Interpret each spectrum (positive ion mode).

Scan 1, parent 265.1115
[81.0448,4]
[84.0809,4]
[98.0600,2]
[98.9753,2]
[104.1070,3]
[112.8957,7]
[116.0706,3]
[122.0713,100] (C6H8N3+)
[123.0750,3]
[134.0325,3]
[144.0478,25] (C6H10NOS+)
[158.9965,2]
[182.0810,2]
[196.8779,3]
[218.9836,7]
[230.1024,4]
[248.1130,12]
Assignment: The ion is C12H17N4OS+. Estimated probability 0.99. Observed at 15 s.

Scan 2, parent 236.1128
[72.0810,8] (C4H10N+)
[84.0808,8] (C5H10N+)
[86.0601,19] (C4H8NO+)
[87.0441,18] (C4H7O2+)
[97.0284,15] (C5H5O2+)
[98.0600,16] (C5H8NO+)
[104.1069,16] (C5H14NO+)
[114.0549,6] (C5H8NO2+)
[126.0549,11] (C6H8NO2+)
[138.0550,12] (C7H8NO2+)
[144.0655,6] (C6H10NO3+)
[164.0706,10] (C9H10NO2+)
[165.1021,8]
[182.0812,30] (C9H12NO3+)
[200.0917,40] (C9H14NO4+)
[218.1025,100] (C9H16NO5+)
[219.1060,6]
[236.1127,18] (C9H18NO6+ precursor)
Assignment: Likely formula C9H17NO6 ([M+H]+, ion C9H18NO6+). Class: Carboxylic acids and derivatives. Estimated probability 0.95. Observed at 17 s.

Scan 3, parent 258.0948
[70.0654,9] (C4H8N+)
[84.0808,8] (C5H10N+)
[96.0444,16] (C5H6NO+)
[97.0284,3] (C5H5O2+)
[110.0713,4]
[114.0662,25]
[116.0706,5]
[118.0863,4] (C5H12NO2+)
[124.0393,16] (C6H6NO2+)
[125.0428,14]
[167.1178,4]
[168.0651,5] (C8H10NO3+)
[169.0973,3]
[194.0800,5]
[213.1235,3]
[217.0685,36] (C7H14NaO6+)
[240.0968,5]
[258.0947,100] (C9H17NNaO6+ precursor)
Assignment: Likely formula C9H17NO6 ([M+Na]+, ion C9H17NNaO6+). Class: Organooxygen compounds. This ion alone may not settle the call. Estimated probability 0.91. Observed at 17 s.

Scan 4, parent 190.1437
[60.0812,10] (C3H10N+)
[72.0810,14] (C4H10N+)
[84.0808,28] (C5H10N+)
[85.0648,10] (C5H9O+)
[87.0441,10] (C4H7O2+)
[101.0597,9] (C5H9O2+)
[112.0755,7] (C6H10NO+)
[114.0913,11] (C6H12NO+)
[126.0913,33] (C7H12NO+)
[128.0706,10] (C6H10NO2+)
[129.1023,5]
[130.0499,10]
[130.0862,28] (C6H12NO2+)
[131.0450,12]
[144.1019,48] (C7H14NO2+)
[144.1382,13] (C8H18NO+)
[172.0966,8]
[190.1437,100] (C9H20NO3+ precursor)
Assignment: The ion is C9H20NO3+. Estimated probability 0.99. Observed at 19 s.

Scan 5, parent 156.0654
[58.0656,3] (C3H8N+)
[70.0654,2]
[72.9374,4]
[82.0651,2]
[90.9475,2]
[95.0603,14]
[96.0442,2]
[96.0635,2]
[109.0761,3]
[110.0600,5] (C6H8NO+)
[110.0713,13]
[113.9637,7]
[131.9742,3]
[132.9582,2]
[137.0709,25]
[138.0550,73] (C7H8NO2+)
[139.0588,3]
[156.0655,100] (C7H10NO3+ precursor)
Assignment: The ion is C7H10NO3+. Estimated probability 0.96. Observed at 21 s.

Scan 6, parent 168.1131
[83.0605,9] (C4H7N2+ from *Cc1c[nH]cn1)
[84.9598,21]
[87.0441,4]
[95.0603,100] (C5H7N2+ from *CCc1c[nH]cn1)
[96.0443,10] (C5H6NO+)
[96.0635,4]
[102.9701,4]
[112.0869,31] (C5H10N3+ from *NCCc1c[nH]cn1)
[122.0600,8] (C7H8NO+)
[123.0916,3] (C7H11N2+)
[128.0191,3]
[130.9818,10]
[132.0444,5]
[144.9974,23]
[150.0550,36]
[150.1025,20] (C8H12N3+)
[151.0865,4] (C8H11N2O+)
[168.1132,39] (C8H14N3O+ precursor)
Assignment: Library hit: CCC(=O)NCCc1c[nH]cn1; C8H13N3O; [M+H]+. Observed at 22 s.

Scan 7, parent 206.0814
[55.0547,4] (C4H7+)
[69.0338,2]
[72.0810,2]
[83.0493,27] (C5H7O+)
[84.0809,3]
[90.0550,4] (C3H8NO2+)
[95.0603,4]
[96.0444,11] (C5H6NO+)
[108.0444,10] (C6H6NO+)
[111.0441,100] (C6H7O2+)
[112.0470,4]
[128.0707,2]
[159.1222,3]
[162.1028,3]
[170.0814,3]
[178.0501,2]
[188.0920,5]
[206.0818,4] (C11H12NO3+ precursor)
Assignment: The ion is C11H12NO3+. Estimated probability 0.97. Observed at 25 s.

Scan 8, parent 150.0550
[56.9653,2]
[67.0546,5] (C5H7+)
[87.0442,6]
[94.0652,31] (C6H8N+)
[95.0491,2] (C6H7O+)
[97.0076,2]
[99.0033,8]
[100.0242,4]
[105.0036,2]
[105.0336,3] (C7H5O+)
[106.0651,11] (C7H8N+)
[122.0193,22]
[122.0601,24] (C7H8NO+)
[123.0634,2]
[128.0191,8]
[132.0039,5]
[132.0658,2]
[150.0551,100] (C8H8NO2+ precursor)
Assignment: The ion is C8H8NO2+. Estimated probability 1.00. Observed at 25 s.
Ranked candidates for C8H9NO3 [M+H-H2O]+: Pyridoxal, Cc1ncc(CO)c(C=O)c1O 42%; not listed 58%

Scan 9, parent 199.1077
[70.0655,5] (C4H8N+)
[74.0967,6] (C4H12N+)
[84.0810,6] (C5H10N+)
[110.0838,10]
[117.0699,11]
[121.0760,5] (C7H9N2+)
[125.0026,5]
[128.9508,11]
[133.0760,15] (C8H9N2+)
[135.0916,10] (C8H11N2+)
[146.9616,7]
[151.0867,18] (C8H11N2O+)
[152.0708,7] (C8H10NO2+)
[163.0867,86] (C9H11N2O+)
[180.0655,5]
[181.0972,84] (C9H13N2O2+)
[182.0811,7] (C9H12NO3+)
[199.1078,100] (C9H15N2O3+ precursor)
Assignment: Likely formula C9H14N2O3 ([M+H]+, ion C9H15N2O3+). Estimated probability 0.72. Observed at 25 s.
Ranked candidates for C9H14N2O3 [M+H]+: 2-Methyl-3-(2',3',4'-trihydroxybutyl)pyrazine, Cc1nccnc1CC(O)C(O)CO 29%; OCCc1cnc(CCO)c(CO)n1 (in silico) 4%; not listed 67%

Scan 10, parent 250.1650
[58.0655,2]
[70.0654,3]
[84.0808,4] (C5H10N+)
[88.1121,3]
[100.1121,8] (C6H14N+)
[126.0547,2]
[162.1028,3]
[176.0920,11] (C7H14NO4+)
[214.1440,8] (C11H20NO3+)
[232.1169,3]
[232.1544,100] (C11H22NO4+)
[233.1575,6]
[250.1656,11] (C11H24NO5+ precursor)
Assignment: Likely formula C11H23NO5 ([M+H]+, ion C11H24NO5+). Class: Organooxygen compounds. Estimated probability 0.96. Observed at 27 s.
Ranked candidates for C11H23NO5 [M+H]+: 3,4,5,6-tetrahydroxy-2-(pentylamino)hexanal, CCCCCNC(C=O)C(O)C(O)C(O)CO 9%; CC(C)CCNCC1OC(O)(CO)C(O)C1O 4%; CC(C)CCNC(C=O)C(O)C(O)C(O)CO (in silico) 3%; not listed 84%

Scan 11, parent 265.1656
[60.0560,10]
[72.0559,27]
[73.0637,3]
[74.0239,5] (C2H4NO2+)
[105.0699,4] (C8H9+)
[117.0698,4] (C9H9+)
[133.1012,9] (C10H13+)
[143.0855,4] (C11H11+)
[160.1121,5] (C11H14N+)
[174.1152,3]
[175.1230,4] (C11H15N2+)
[176.1178,4] (C10H14N3+)
[191.1416,17] (C11H17N3+•)
[192.1492,8] (C11H18N3+)
[204.1496,4] (C12H18N3+)
[220.1446,39] (C12H18N3O+)
[248.1392,9] (C13H18N3O2+)
[265.1657,100] (C13H21N4O2+ precursor)
Assignment: The ion is C13H21N4O2+. Estimated probability 0.94. Observed at 29 s.

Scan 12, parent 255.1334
[70.0654,13] (C4H8N+)
[84.0809,40] (C5H10N+)
[116.0707,7] (C5H10NO2+)
[126.0552,14] (C6H8NO2+)
[127.0394,7] (C6H7O3+)
[130.0862,9] (C6H12NO2+)
[136.0755,8] (C8H10NO+)
[140.1072,8] (C8H14NO+)
[155.0815,9] (C7H11N2O2+)
[186.9684,7]
[192.0659,11] (C10H10NO3+)
[195.1129,9] (C10H15N2O2+)
[210.1122,14] (C11H16NO3+)
[213.9223,12]
[232.9284,14]
[237.1226,12] (C12H17N2O3+)
[237.1601,7]
[255.1340,100] (C12H19N2O4+ precursor)
Assignment: Ion formula probably C12H19N2O4+. Class: Carboxylic acids and derivatives. Estimated probability 0.80. Observed at 33 s.

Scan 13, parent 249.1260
[56.0500,33] (C3H6N+)
[61.0110,9] (C2H5S+)
[70.0654,8] (C4H8N+)
[72.0811,37] (C4H10N+)
[74.0602,9] (C3H8NO+)
[84.0809,24] (C5H10N+)
[84.9595,9]
[104.0528,100] (C4H10NS+)
[116.0703,8] (C5H10NO2+)
[150.0585,9]
[201.1230,10] (C9H17N2O3+)
[202.9399,9]
[203.1206,8] (C9H19N2OS+)
[207.9460,7]
[225.9560,7]
[226.9229,7]
[232.0607,11]
[249.1236,52]
Assignment: Formula C10H20N2O3S, ion [M+H]+. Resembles met-val (CSCCC(N)C(=O)NC(C(=O)O)C(C)C) but not peak for peak; possibly an isomer. Belongs to Organic acids and derivatives / Carboxylic acids and derivatives. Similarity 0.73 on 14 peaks. Observed at 35 s.

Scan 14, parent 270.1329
[67.0544,4] (C5H7+)
[70.0655,5] (C4H8N+)
[72.0810,1] (C4H10N+)
[84.0806,4] (C5H10N+)
[85.0649,11] (C5H9O+)
[111.0438,1]
[111.9298,1]
[120.0812,1]
[125.0465,2]
[140.0706,32] (C7H10NO2+)
[148.1119,4] (C10H14N+)
[183.1495,1]
[207.0638,1]
[211.1437,4]
[224.1282,29] (C12H18NO3+)
[225.1300,1]
[248.0505,1]
[270.1329,100] (C13H20NO5+ precursor)
Assignment: Ion formula probably C13H20NO5+. Estimated probability 0.82. Observed at 42 s.

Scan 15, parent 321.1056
[70.0654,11] (C4H8N+)
[74.0603,6] (C3H8NO+)
[84.0444,6] (C4H6NO+)
[84.0809,29] (C5H10N+)
[86.0964,18] (C5H12N+)
[110.0710,11]
[111.0442,6] (C6H7O2+)
[116.0704,34] (C5H10NO2+)
[136.0756,8] (C8H10NO+)
[143.0819,5] (C6H11N2O2+)
[150.0580,8]
[151.1260,5]
[156.0760,6]
[221.1292,10]
[261.0842,69] (C11H14N2NaO4+)
[267.1331,19]
[302.1188,9]
[321.1055,100] (C13H18N2NaO6+ precursor)
Assignment: The ion is C13H18N2NaO6+. This ion alone may not settle the call. Estimated probability 0.91. Observed at 42 s.

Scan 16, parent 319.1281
[70.0654,29] (C4H8N+)
[84.0808,25] (C5H10N+)
[86.0963,29] (C5H12N+)
[98.0595,6] (C5H8NO+)
[105.0701,10] (C8H9+)
[116.0706,26] (C5H10NO2+)
[130.0861,9] (C6H12NO2+)
[132.1017,8] (C6H14NO2+)
[164.9822,5]
[173.1279,24]
[201.1231,8]
[211.0866,95] (C13H11N2O+)
[223.0863,9] (C14H11N2O+)
[301.1170,94] (C16H17N2O4+)
[302.1208,7]
[302.8102,6]
[319.1279,100] (C16H19N2O5+ precursor)
Assignment: Likely formula C16H18N2O5 ([M+H]+, ion C16H19N2O5+). Estimated probability 0.78. Observed at 44 s.
Ranked candidates for C16H18N2O5 [M+H]+: 1-(9H-pyrido[3,4-b]indol-1-yl)pentane-1,2,3,4,5-pentol, OCC(O)C(O)C(O)C(O)c1nccc2c1[nH]c1ccccc12 (in silico) 11%; OCc1cc2c([nH]c3ccccc32)c(C(O)C(O)C(O)CO)n1 6%; 1-(1H-perimidin-2-yl)pentane-1,2,3,4,5-pentol, OCC(O)C(O)C(O)C(O)C1=Nc2cccc3cccc(c23)N1 4%; not listed 79%

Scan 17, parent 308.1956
[70.0654,6] (C4H8N+)
[72.0811,4] (C4H10N+)
[84.0808,40] (C5H10N+)
[85.0649,4] (C5H9O+)
[86.0967,13] (C5H12N+)
[112.1124,3] (C7H14N+)
[116.0704,4] (C5H10NO2+)
[126.0909,6] (C7H12NO+)
[128.0706,4] (C6H10NO2+)
[130.0863,21] (C6H12NO2+)
[136.0758,3] (C8H10NO+)
[137.1074,17] (C8H13N2+)
[152.0703,4] (C8H10NO2+)
[221.1651,3] (C13H21N2O+)
[264.2061,5] (C15H26N3O+)
[272.1493,3]
[290.1590,4]
[308.1956,100] (C16H26N3O3+ precursor)
Assignment: The ion is C16H26N3O3+. Class: Carboxylic acids and derivatives. Estimated probability 1.00. Observed at 44 s.
Ranked candidates for C16H25N3O3 [M+H]+: CC(=O)NC(CCCCn1c(C)nc2c1CCCC2)C(=O)O (in silico) 9%; CC(=O)NC(CCCCn1ccnc1C1CCCC1)C(=O)O (in silico) 4%; not listed 87%

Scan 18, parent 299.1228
[84.0809,12] (C5H10N+)
[87.0443,15] (C4H7O2+)
[116.0705,9] (C5H10NO2+)
[148.0753,11] (C9H10NO+)
[160.0757,10] (C10H10NO+)
[178.0862,30] (C10H12NO2+)
[192.0290,29]
[194.0813,59] (C10H12NO3+)
[221.0922,47] (C11H13N2O3+)
[222.0763,100] (C11H12NO4+)
[232.0600,9] (C12H10NO4+)
[236.0915,26] (C12H14NO4+)
[239.1023,27] (C11H15N2O4+)
[244.0611,10]
[246.0760,46] (C13H12NO4+)
[262.0700,20]
[263.0733,9]
[264.0863,79] (C13H14NO5+)
Assignment: The ion is C13H19N2O6+. Estimated probability 0.94. Observed at 44 s.

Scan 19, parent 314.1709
[70.0654,21] (C4H8N+)
[70.0841,4]
[72.0810,5] (C4H10N+)
[84.0809,23] (C5H10N+)
[86.0963,6] (C5H12N+)
[95.0597,5] (C5H7N2+)
[105.0331,6] (C7H5O+)
[110.0713,5] (C5H8N3+)
[114.0660,4] (C4H8N3O+)
[116.0709,11] (C5H10NO2+)
[136.0756,8] (C8H10NO+)
[149.0599,45] (C9H9O2+)
[153.0664,9] (C7H9N2O2+)
[168.0768,52] (C7H10N3O2+)
[170.0929,7] (C7H12N3O2+)
[214.0831,43] (C8H12N3O4+)
[268.1648,66] (C13H22N3O3+)
[314.1699,100] (C14H24N3O5+ precursor)
Assignment: Ion formula probably C14H24N3O5+. This ion alone may not settle the call. Estimated probability 0.82. Observed at 47 s.

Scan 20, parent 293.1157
[70.0654,92] (C4H8N+)
[84.0808,35] (C5H10N+)
[86.0966,100] (C5H12N+)
[90.0375,11] (C3H8NS+)
[112.0870,32]
[116.0708,8] (C5H10NO2+)
[120.0811,10] (C8H10N+)
[130.0855,8] (C6H12NO2+)
[141.1022,13] (C7H13N2O+)
[162.0219,13] (C5H8NO3S+)
[174.0947,7] (C8H16NOS+)
[202.0902,12] (C9H16NO2S+)
[230.0849,7] (C10H16NO3S+)
[248.0943,13] (C10H18NO4S+)
[258.0790,10] (C11H16NO4S+)
[276.0885,26]
[276.1188,10]
[293.1151,7] (C11H21N2O5S+ precursor)
Assignment: C11H21N2O5S+ fits the precursor and fragments; [M+H]+ of C11H20N2O5S. Structure not assigned. Observed at 58 s.

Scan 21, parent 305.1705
[60.0449,9] (C2H6NO+)
[70.0652,8] (C4H8N+)
[72.0811,10] (C4H10N+)
[84.0807,26] (C5H10N+)
[86.0963,37] (C5H12N+)
[90.9767,12]
[100.0756,100] (C5H10NO+)
[109.0095,9]
[111.0440,12] (C6H7O2+)
[116.0706,16] (C5H10NO2+)
[121.0284,10] (C7H5O2+)
[132.1020,17] (C6H14NO2+)
[146.0813,78] (C6H12NO3+)
[197.8891,8]
[220.9315,9]
[253.8799,32]
[259.1660,25] (C12H23N2O4+)
[264.8711,9]
Assignment: Likely formula C13H24N2O6 ([M+H]+, ion C13H25N2O6+). Class: Carboxylic acids and derivatives. Estimated probability 0.95. Observed at 59 s.
Ranked candidates for C13H24N2O6 [M+H]+: CCC(C)C(NC(=O)C(NC(C)C(=O)O)C(C)O)C(=O)O (in silico) 5%; CCC(C)C(NC(=O)C(C)NC(C(=O)O)C(C)O)C(=O)O (in silico) 5%; not listed 90%

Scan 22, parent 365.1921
[58.0656,8] (C3H8N+)
[70.0654,7] (C4H8N+)
[84.0810,9] (C5H10N+)
[85.0284,6] (C4H5O2+)
[86.0601,62] (C4H8NO+)
[86.0966,56] (C5H12N+)
[114.0662,29]
[128.1071,71] (C7H14NO+)
[132.1019,33] (C6H14NO2+)
[142.0493,7] (C6H8NO3+)
[157.1329,8] (C8H17N2O+)
[174.1112,5]
[199.1435,20] (C10H19N2O2+)
[203.1392,40] (C9H19N2O3+)
[245.1496,100] (C11H21N2O4+)
[261.9716,4]
[269.7075,5]
[281.1487,32] (C14H21N2O4+)
Assignment: Likely formula C15H28N2O8 ([M+H]+, ion C15H29N2O8+). Class: Carboxylic acids and derivatives. Estimated probability 0.94. Observed at 62 s.

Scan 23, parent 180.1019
[106.0653,5] (C7H8N+)
[108.0444,25] (C6H6NO+)
[111.9684,10]
[120.0808,100] (C8H10N+)
[121.0648,4]
[121.0840,4]
[129.9790,5]
[131.0493,2]
[134.0601,9] (C8H8NO+)
[139.9823,3]
[152.0707,11] (C8H10NO2+)
[180.1019,4] (C10H14NO2+ precursor)
Assignment: Likely formula C10H13NO2 ([M+H]+, ion C10H14NO2+). Estimated probability 0.94. Observed at 73 s.
Ranked candidates for C10H13NO2 [M+H]+: N-[4-(2-hydroxyethyl)phenyl]acetamide, CC(=O)Nc1ccc(CCO)cc1 6%; Methyl l-phenylalaninate, COC(=O)C(N)Cc1ccccc1 4%; not listed 90%

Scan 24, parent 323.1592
[70.0654,9] (C4H8N+)
[72.0810,6] (C4H10N+)
[84.0810,8] (C5H10N+)
[86.0964,4]
[93.0723,4]
[111.0439,5] (C6H7O2+)
[144.0807,100] (C10H10N+)
[145.0840,5]
[159.0280,9] (C6H7O5+)
[174.0761,6] (C7H12NO4+)
[183.8803,4]
[185.1078,24] (C12H13N2+)
[186.0921,4] (C12H12NO+)
[276.1239,7] (C15H18NO4+)
[288.1230,9] (C16H18NO4+)
[305.1492,6] (C16H21N2O4+)
[323.1599,17] (C16H23N2O5+ precursor)
Assignment: Likely formula C16H22N2O5 ([M+H]+, ion C16H23N2O5+). Estimated probability 0.96. Observed at 74 s.

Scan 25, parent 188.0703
[55.9348,19]
[88.0215,9]
[88.9524,6]
[90.9477,13]
[105.9347,7]
[113.9636,9]
[123.0802,18]
[123.9452,16]
[128.0704,6]
[128.9506,8]
[137.9866,7]
[142.0654,20] (C10H8N+)
[146.0600,15] (C9H8NO+)
[163.9405,14]
[165.9814,20]
[170.0600,100] (C11H8NO+)
[181.9507,17]
[188.0707,30] (C11H10NO2+ precursor)
Assignment: The ion is C11H10NO2+. Estimated probability 1.00. Observed at 87 s.

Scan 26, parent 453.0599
[58.9176,2]
[67.0551,2]
[74.0869,2]
[141.0677,2]
[162.0553,3]
[220.0283,4]
[238.0385,18]
[246.0069,4]
[256.0489,9]
[264.0176,89] (C8H10NO7S+)
[265.0215,3]
[282.0280,100] (C8H12NO8S+)
[453.0605,26] (C18H17N2O10S+ precursor)
Assignment: C18H17N2O10S+ fits the precursor and fragments; [M+H]+ of C18H16N2O10S. Structure not assigned. Observed at 91 s.

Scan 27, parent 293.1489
[84.0807,3]
[144.0808,100] (C10H10N+)
[145.0843,6]
[156.0806,3]
[185.1073,24] (C12H13N2+)
[246.1124,11] (C14H16NO3+)
[257.1281,2]
[258.1124,12] (C15H16NO3+)
[270.0350,6]
[275.1384,15] (C15H19N2O3+)
[282.0278,3]
[283.0331,3]
[293.1497,13] (C15H21N2O4+ precursor)
Assignment: Likely formula C15H20N2O4 ([M+H]+, ion C15H21N2O4+). Estimated probability 0.80. Observed at 94 s.
Ranked candidates for C15H20N2O4 [M+H]+: 2-[2-(1H-indol-3-yl)ethylamino]oxane-3,4,5-triol, OC1COC(NCCc2c[nH]c3ccccc23)C(O)C1O 8%; OCC(O)C(O)C(O)C1NCCc2c1[nH]c1ccccc21 (in silico) 8%; not listed 84%

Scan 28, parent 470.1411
[120.0445,12] (C7H6NO+)
[173.9077,3]
[176.0569,31] (C7H6N5O+)
[199.8017,3]
[259.7139,3]
[275.1413,4]
[295.0931,100]
[296.0965,6]
[313.1029,24]
[313.8534,4]
[341.0994,25] (C15H13N6O4+)
[342.1020,4]
[397.4841,3]
Assignment: Likely formula C20H19N7O7 ([M+H]+, ion C20H20N7O7+). Class: Carboxylic acids and derivatives. Estimated probability 0.97. Observed at 103 s.
Ranked candidates for C20H19N7O7 [M+H]+: N=c1nc(O)c2nc(CN(C=O)c3ccc(C(=O)NC(CCC(=O)O)C(=O)O)cc3)cnc2[nH]1 45%; not listed 55%

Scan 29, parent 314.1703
[70.0654,15] (C4H8N+)
[70.9021,4]
[72.0812,9] (C4H10N+)
[84.0809,8] (C5H10N+)
[86.0968,4] (C5H12N+)
[103.0389,4] (C4H7O3+)
[114.0914,31] (C6H12NO+)
[116.0707,66] (C5H10NO2+)
[127.0869,7] (C6H11N2O+)
[129.1077,5]
[138.1639,4]
[142.0866,4] (C7H12NO2+)
[149.0597,59] (C9H9O2+)
[173.0921,100] (C7H13N2O3+)
[174.0555,4]
[197.2474,4]
[231.1396,4]
[295.2679,4]
Assignment: Likely formula C14H23N3O5 ([M+H]+, ion C14H24N3O5+). Class: Polypeptides. Estimated probability 0.98. Observed at 106 s.
Ranked candidates for C14H23N3O5 [M+H]+: CC(=O)NC(C(=O)NCC(=O)N1CCCC1C(=O)O)C(C)C (in silico) 17%; not listed 83%

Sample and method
Organism: Mus musculus
MS platform: Q Exactive
Study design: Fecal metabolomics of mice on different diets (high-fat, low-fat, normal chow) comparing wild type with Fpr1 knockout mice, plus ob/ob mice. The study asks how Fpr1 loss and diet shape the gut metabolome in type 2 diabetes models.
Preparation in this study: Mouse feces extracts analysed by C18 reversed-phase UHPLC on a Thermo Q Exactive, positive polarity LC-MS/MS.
Medium: normal chow diet
Material: feces
Genotype: Fpr1 knockout
Study: SEED - Fpr1
